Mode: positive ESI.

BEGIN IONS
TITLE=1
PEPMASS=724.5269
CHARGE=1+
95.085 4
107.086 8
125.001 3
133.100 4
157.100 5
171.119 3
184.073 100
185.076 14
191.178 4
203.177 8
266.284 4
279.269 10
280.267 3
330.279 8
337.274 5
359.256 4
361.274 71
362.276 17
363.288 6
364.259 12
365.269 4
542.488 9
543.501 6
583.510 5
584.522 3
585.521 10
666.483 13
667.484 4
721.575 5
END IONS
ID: Composition C41H75NO7P+; not identified further. (p = 0.99). Retention time: 597 s.
Assigned peaks: 666.483 C38H69NO6P+ loss of C3H6O; 585.521 C39H69O3+ loss of C2H6NO4P; 542.488 C36H64NO2+ loss of C5H11O5P; 364.259 C18H39NO4P+; 363.288 C23H39O3+; 361.274 C26H35N+•; 359.256 C23H35O3+; 191.178 C14H23+; 157.100 C12H13+; 95.085 C7H11+

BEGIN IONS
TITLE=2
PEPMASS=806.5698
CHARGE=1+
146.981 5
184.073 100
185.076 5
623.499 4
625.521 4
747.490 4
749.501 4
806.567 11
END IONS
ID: Likely formula C46H80NO8P ([M+H]+, ion C46H81NO8P+). (p = 0.94). Retention time: 597 s.
Assigned peaks: 806.567 C46H81NO8P+ precursor; 747.490 C43H72O8P+ loss of C3H9N

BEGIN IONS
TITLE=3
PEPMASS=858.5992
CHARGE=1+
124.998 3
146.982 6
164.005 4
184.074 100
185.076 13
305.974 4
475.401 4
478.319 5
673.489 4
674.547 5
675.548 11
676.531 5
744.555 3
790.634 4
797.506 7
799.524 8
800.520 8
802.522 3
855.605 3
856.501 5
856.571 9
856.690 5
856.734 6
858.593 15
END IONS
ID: [M+H]+ of PC 42:8, C50H84NO8P. (p = 0.91). Retention time: 603 s.
Assigned peaks: 858.593 C50H85NO8P+ precursor; 799.524 C47H76O8P+ loss of C3H9N; 674.547 C45H72NO3+ loss of C5H13O5P; 673.489 C41H70O5P+ loss of C9H15NO3; 146.982 C4H4O4P+

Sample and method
Organism or sample type: Homo sapiens
Mass spectrometer: maXis
Preparation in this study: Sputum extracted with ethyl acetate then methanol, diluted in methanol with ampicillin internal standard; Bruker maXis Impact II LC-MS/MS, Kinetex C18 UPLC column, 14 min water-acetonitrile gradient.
Material: sputum
Method: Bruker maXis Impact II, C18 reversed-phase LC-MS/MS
Extract: ethyl acetate and methanol
Clinical group: cystic fibrosis
Study: Longitudinal CF Sputum Samples
